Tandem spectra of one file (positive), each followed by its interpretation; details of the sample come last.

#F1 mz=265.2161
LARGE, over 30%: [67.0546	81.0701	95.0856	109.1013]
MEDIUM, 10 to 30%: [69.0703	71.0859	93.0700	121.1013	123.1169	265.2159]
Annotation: The ion is C17H29O2+. Class: Fatty Acyls. tR 4.4 min.
Fragment ions: m/z 67.0546 C5H7+ (loss of C12H22O2); m/z 69.0703 C5H9+ (loss of C12H20O2); m/z 71.0859 C5H11+ (loss of C12H18O2); m/z 81.0701 C6H9+ (loss of C11H20O2); m/z 93.0700 C7H9+ (loss of C10H20O2); m/z 95.0856 C7H11+ (loss of C10H18O2); m/z 109.1013 C8H13+ (loss of C9H16O2); m/z 121.1013 C9H13+ (loss of C8H16O2); m/z 123.1169 C9H15+ (loss of C8H14O2); m/z 265.2159 C17H29O2+ (precursor)

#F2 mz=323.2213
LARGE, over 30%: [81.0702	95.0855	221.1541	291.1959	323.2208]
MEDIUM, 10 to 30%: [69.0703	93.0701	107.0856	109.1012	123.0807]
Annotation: The ion is C19H31O4+. tR 4.4 min.
Fragment ions: m/z 69.0703 C5H9+; m/z 81.0702 C6H9+; m/z 93.0701 C7H9+; m/z 95.0855 C7H11+; m/z 107.0856 C8H11+; m/z 109.1012 C8H13+; m/z 123.0807 C8H11O+; m/z 221.1541 C14H21O2+ (loss of C5H10O2); m/z 291.1959 C18H27O3+ (loss of CH4O); m/z 323.2208 C19H31O4+ (precursor)

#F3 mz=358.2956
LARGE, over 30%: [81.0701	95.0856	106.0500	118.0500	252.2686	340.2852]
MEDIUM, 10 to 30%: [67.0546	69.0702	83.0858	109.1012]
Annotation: The ion is C20H40NO4+. tR 4.4 min.
Fragment ions: m/z 67.0546 C5H7+; m/z 69.0702 C5H9+; m/z 81.0701 C6H9+; m/z 83.0858 C6H11+; m/z 95.0856 C7H11+; m/z 106.0500 C3H8NO3+; m/z 109.1012 C8H13+; m/z 118.0500 C4H8NO3+; m/z 252.2686 C17H34N+ (loss of C3H6O4); m/z 340.2852 C20H38NO3+ (loss of H2O)

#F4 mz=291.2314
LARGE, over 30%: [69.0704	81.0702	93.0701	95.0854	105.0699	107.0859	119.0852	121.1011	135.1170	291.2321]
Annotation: The ion is C19H31O2+. Class: Fatty Acyls. tR 4.4 min.
Fragment ions: m/z 69.0704 C5H9+; m/z 81.0702 C6H9+; m/z 93.0701 C7H9+ (loss of C12H22O2); m/z 95.0854 C7H11+ (loss of C12H20O2); m/z 105.0699 C8H9+ (loss of C11H22O2); m/z 107.0859 C8H11+ (loss of C11H20O2); m/z 119.0852 C9H11+ (loss of C10H20O2); m/z 121.1011 C9H13+ (loss of C10H18O2); m/z 135.1170 C10H15+ (loss of C9H16O2); m/z 291.2321 C19H31O2+ (precursor)

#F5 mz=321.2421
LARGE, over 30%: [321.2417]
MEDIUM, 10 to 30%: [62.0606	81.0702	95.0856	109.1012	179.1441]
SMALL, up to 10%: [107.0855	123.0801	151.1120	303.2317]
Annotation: The ion is C20H33O3+. tR 4.4 min.
Fragment ions: m/z 81.0702 C6H9+; m/z 95.0856 C7H11+; m/z 107.0855 C8H11+; m/z 109.1012 C8H13+; m/z 123.0801 C8H11O+ (loss of C12H22O2); m/z 151.1120 C10H15O+ (loss of C10H18O2); m/z 179.1441 C12H19O+ (loss of C8H14O2); m/z 303.2317 C20H31O2+ (loss of H2O); m/z 321.2417 C20H33O3+ (precursor)

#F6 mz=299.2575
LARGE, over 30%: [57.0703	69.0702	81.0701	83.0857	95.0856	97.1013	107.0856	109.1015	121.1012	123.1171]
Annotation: The ion is C18H35O3+. tR 4.5 min.
Fragment ions: m/z 57.0703 C4H9+; m/z 69.0702 C5H9+; m/z 81.0701 C6H9+; m/z 83.0857 C6H11+; m/z 95.0856 C7H11+; m/z 97.1013 C7H13+; m/z 107.0856 C8H11+ (loss of C10H24O3); m/z 109.1015 C8H13+ (loss of C10H22O3); m/z 121.1012 C9H13+ (loss of C9H22O3); m/z 123.1171 C9H15+ (loss of C9H20O3)

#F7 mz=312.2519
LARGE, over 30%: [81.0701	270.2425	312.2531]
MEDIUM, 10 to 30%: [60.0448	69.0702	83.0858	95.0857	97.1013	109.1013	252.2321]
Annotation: The ion is C18H34NO3+. tR 4.5 min.
Fragment ions: m/z 60.0448 C2H6NO+; m/z 69.0702 C5H9+; m/z 81.0701 C6H9+; m/z 83.0858 C6H11+; m/z 95.0857 C7H11+; m/z 97.1013 C7H13+; m/z 109.1013 C8H13+; m/z 252.2321 C16H30NO+ (loss of C2H4O2); m/z 270.2425 C16H32NO2+ (loss of C2H2O); m/z 312.2531 C18H34NO3+ (precursor)

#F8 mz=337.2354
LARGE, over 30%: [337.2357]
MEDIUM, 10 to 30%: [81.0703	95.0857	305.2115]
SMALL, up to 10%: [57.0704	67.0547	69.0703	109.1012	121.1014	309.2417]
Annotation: Tentative composition C20H33O4+. tR 4.5 min.
Fragment ions: m/z 57.0704 C4H9+; m/z 67.0547 C5H7+; m/z 69.0703 C5H9+; m/z 81.0703 C6H9+; m/z 95.0857 C7H11+; m/z 109.1012 C8H13+; m/z 121.1014 C9H13+; m/z 305.2115 C19H29O3+ (loss of CH4O); m/z 309.2417 C19H33O3+ (loss of CO); m/z 337.2357 C20H33O4+ (precursor)

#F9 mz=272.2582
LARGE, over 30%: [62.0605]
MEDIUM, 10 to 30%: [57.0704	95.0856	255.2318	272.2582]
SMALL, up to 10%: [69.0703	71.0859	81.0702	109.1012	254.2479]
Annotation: [M+H]+ of NAE 14:0, C16H33NO2 (rule-based lipid annotation). Branching and the place of the chain on the backbone are not determined. tR 4.5 min.
Fragment ions: m/z 57.0704 C4H9+; m/z 62.0605 C2H8NO+; m/z 69.0703 C5H9+; m/z 71.0859 C5H11+; m/z 81.0702 C6H9+ (loss of C10H25NO2); m/z 95.0856 C7H11+ (loss of C9H23NO2); m/z 109.1012 C8H13+ (loss of C8H21NO2); m/z 254.2479 C16H32NO+ (loss of H2O); m/z 255.2318 C16H31O2+ (loss of NH3); m/z 272.2582 C16H34NO2+ (precursor)

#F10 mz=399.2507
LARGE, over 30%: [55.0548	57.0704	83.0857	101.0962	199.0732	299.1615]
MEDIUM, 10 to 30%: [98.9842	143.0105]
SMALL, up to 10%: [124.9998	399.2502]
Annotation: Tri(butoxyethyl)phosphate, CCCCOCCOP(=O)(OCCOCCCC)OCCOCCCC; C18H39O7P, [M+H]+. No standard was run. Class: Organic phosphoric acids and derivatives. tR 4.5 min.
Structure candidates for C18H39O7P [M+H]+, most likely first: 0.97 Tri(butoxyethyl)phosphate, CCCCOCCOP(=O)(OCCOCCCC)OCCOCCCC; 0.03 none of these
Fragment ions: m/z 55.0548 C4H7+; m/z 57.0704 C4H9+ (piece *CCCC); m/z 83.0857 C6H11+; m/z 98.9842 H4O4P+; m/z 101.0962 C6H13O+ (piece *CCOCCCC); m/z 124.9998 C2H6O4P+; m/z 143.0105 C2H8O5P+; m/z 199.0732 C6H16O5P+; m/z 299.1615 C12H28O6P+ (piece *OP(=O)(OCCOCCCC)OCCOCCCC); m/z 399.2502 C18H40O7P+ (precursor)

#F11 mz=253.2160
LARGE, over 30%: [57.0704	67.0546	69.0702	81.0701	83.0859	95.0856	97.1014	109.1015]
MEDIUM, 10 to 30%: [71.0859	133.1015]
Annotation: The ion is C16H29O2+. Class: Fatty Acyls. tR 4.5 min.
Fragment ions: m/z 57.0704 C4H9+ (loss of C12H20O2); m/z 67.0546 C5H7+ (loss of C11H22O2); m/z 69.0702 C5H9+ (loss of C11H20O2); m/z 71.0859 C5H11+ (loss of C11H18O2); m/z 81.0701 C6H9+ (loss of C10H20O2); m/z 83.0859 C6H11+ (loss of C10H18O2); m/z 95.0856 C7H11+ (loss of C9H18O2); m/z 97.1014 C7H13+ (loss of C9H16O2); m/z 109.1015 C8H13+ (loss of C8H16O2); m/z 133.1015 C10H13+ (loss of C6H16O2)

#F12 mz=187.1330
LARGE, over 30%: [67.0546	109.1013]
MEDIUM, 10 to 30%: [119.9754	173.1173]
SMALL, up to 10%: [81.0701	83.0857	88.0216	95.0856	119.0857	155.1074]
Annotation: Likely formula C10H18O3 ([M+H]+, ion C10H19O3+). tR 4.5 min.
Structure candidates for C10H18O3 [M+H]+, most likely first: 0.33 Methyl 9-oxononanoate, COC(=O)CCCCCCCC=O; 0.67 none of these
Fragment ions: m/z 67.0546 C5H7+ (loss of C5H12O3); m/z 81.0701 C6H9+ (loss of C4H10O3); m/z 83.0857 C6H11+ (loss of C4H8O3); m/z 95.0856 C7H11+ (loss of C3H8O3); m/z 109.1013 C8H13+ (loss of C2H6O3); m/z 119.0857 C9H11+ (loss of CH8O3); m/z 155.1074 C9H15O2+ (loss of CH4O); m/z 173.1173 C9H17O3+ (loss of CH2)

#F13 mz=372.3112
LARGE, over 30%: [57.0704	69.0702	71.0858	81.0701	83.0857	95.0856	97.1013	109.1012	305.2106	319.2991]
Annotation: The ion is C21H42NO4+. Class: Fatty Acyls. tR 4.6 min.
Fragment ions: m/z 57.0704 C4H9+; m/z 69.0702 C5H9+; m/z 71.0858 C5H11+; m/z 81.0701 C6H9+; m/z 83.0857 C6H11+; m/z 95.0856 C7H11+; m/z 97.1013 C7H13+; m/z 109.1012 C8H13+

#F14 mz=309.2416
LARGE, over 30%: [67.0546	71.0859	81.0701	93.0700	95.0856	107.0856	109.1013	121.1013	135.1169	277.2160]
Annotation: The ion is C19H33O3+. Class: Fatty Acyls. tR 4.6 min.
Fragment ions: m/z 67.0546 C5H7+; m/z 71.0859 C5H11+; m/z 81.0701 C6H9+; m/z 93.0700 C7H9+; m/z 95.0856 C7H11+; m/z 107.0856 C8H11+; m/z 109.1013 C8H13+; m/z 121.1013 C9H13+ (loss of C10H20O3); m/z 135.1169 C10H15+ (loss of C9H18O3); m/z 277.2160 C18H29O2+ (loss of CH4O)

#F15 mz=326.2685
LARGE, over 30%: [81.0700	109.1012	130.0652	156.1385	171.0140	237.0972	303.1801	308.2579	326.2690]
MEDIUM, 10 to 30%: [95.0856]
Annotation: The ion is C19H36NO3+. tR 4.6 min.
Fragment ions: m/z 81.0700 C6H9+; m/z 95.0856 C7H11+; m/z 109.1012 C8H13+; m/z 156.1385 C9H18NO+ (loss of C10H18O2); m/z 308.2579 C19H34NO2+ (loss of H2O); m/z 326.2690 C19H36NO3+ (precursor)

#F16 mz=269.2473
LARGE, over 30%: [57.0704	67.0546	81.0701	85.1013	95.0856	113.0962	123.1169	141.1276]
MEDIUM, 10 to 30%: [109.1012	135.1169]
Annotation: The ion is C17H33O2+. tR 4.6 min.
Fragment ions: m/z 57.0704 C4H9+; m/z 67.0546 C5H7+; m/z 81.0701 C6H9+ (loss of C11H24O2); m/z 85.1013 C6H13+ (loss of C11H20O2); m/z 95.0856 C7H11+ (loss of C10H22O2); m/z 109.1012 C8H13+ (loss of C9H20O2); m/z 113.0962 C7H13O+ (loss of C10H20O); m/z 123.1169 C9H15+ (loss of C8H18O2); m/z 135.1169 C10H15+ (loss of C7H18O2); m/z 141.1276 C9H17O+ (loss of C8H16O)

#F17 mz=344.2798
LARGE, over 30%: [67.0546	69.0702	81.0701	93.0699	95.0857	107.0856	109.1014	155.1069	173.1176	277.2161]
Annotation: Likely formula C19H34O4 ([M+NH4]+, ion C19H38NO4+). tR 4.6 min.
Fragment ions: m/z 67.0546 C5H7+; m/z 69.0702 C5H9+; m/z 81.0701 C6H9+; m/z 93.0699 C7H9+; m/z 95.0857 C7H11+; m/z 107.0856 C8H11+; m/z 109.1014 C8H13+; m/z 155.1069 C9H15O2+ (loss of C10H23NO2); m/z 173.1176 C9H17O3+ (loss of C10H21NO); m/z 277.2161 C18H29O2+ (loss of CH9NO2)

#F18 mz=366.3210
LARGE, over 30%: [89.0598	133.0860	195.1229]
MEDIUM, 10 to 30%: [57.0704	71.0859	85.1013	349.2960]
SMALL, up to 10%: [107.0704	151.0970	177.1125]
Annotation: Likely formula C19H40O5 ([M+NH4]+, ion C19H44NO5+). Class: Organooxygen compounds. tR 4.7 min.
Structure candidates for C19H40O5 [M+NH4]+, most likely first: 0.50 2-[2-[2-(2-undecoxyethoxy)ethoxy]ethoxy]ethanol, CCCCCCCCCCCOCCOCCOCCOCCO; 0.04 2-[2-[2-[2-(9-methyldecoxy)ethoxy]ethoxy]ethoxy]ethanol, CC(C)CCCCCCCCOCCOCCOCCOCCO; 0.46 none of these
Fragment ions: m/z 57.0704 C4H9+; m/z 71.0859 C5H11+; m/z 85.1013 C6H13+; m/z 107.0704 C4H11O3+; m/z 151.0970 C6H15O4+; m/z 195.1229 C8H19O5+ (loss of C11H25N); m/z 349.2960 C19H41O5+ (loss of NH3)

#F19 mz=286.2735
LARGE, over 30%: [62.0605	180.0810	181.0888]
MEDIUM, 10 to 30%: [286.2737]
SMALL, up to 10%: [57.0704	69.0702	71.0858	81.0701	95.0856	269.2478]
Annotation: NAE 15:0, C17H35NO2, [M+H]+; N-acylethanolamine by its class-specific fragments. Branching and the place of the chain on the backbone are not determined. tR 4.7 min.
Fragment ions: m/z 57.0704 C4H9+; m/z 62.0605 C2H8NO+; m/z 69.0702 C5H9+; m/z 71.0858 C5H11+; m/z 81.0701 C6H9+; m/z 95.0856 C7H11+ (loss of C10H25NO2); m/z 269.2478 C17H33O2+ (loss of NH3); m/z 286.2737 C17H36NO2+ (precursor)

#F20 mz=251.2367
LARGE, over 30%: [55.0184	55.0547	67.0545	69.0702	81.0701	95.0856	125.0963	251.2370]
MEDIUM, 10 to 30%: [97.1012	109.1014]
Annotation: The ion is C17H31O+. tR 4.7 min.
Fragment ions: m/z 55.0184 C3H3O+ (loss of C14H28); m/z 55.0547 C4H7+ (loss of C13H24O); m/z 67.0545 C5H7+ (loss of C12H24O); m/z 69.0702 C5H9+ (loss of C12H22O); m/z 81.0701 C6H9+ (loss of C11H22O); m/z 95.0856 C7H11+ (loss of C10H20O); m/z 97.1012 C7H13+ (loss of C10H18O); m/z 109.1014 C8H13+ (loss of C9H18O); m/z 125.0963 C8H13O+ (loss of C9H18); m/z 251.2370 C17H31O+ (precursor)

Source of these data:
Source given for the study: environmental samples
Instrument: Q Exactive
Preparation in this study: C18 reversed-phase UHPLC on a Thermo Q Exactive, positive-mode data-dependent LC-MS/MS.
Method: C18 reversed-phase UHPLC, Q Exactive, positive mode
Dataset: EMP 500 Metabolomics
Keywords: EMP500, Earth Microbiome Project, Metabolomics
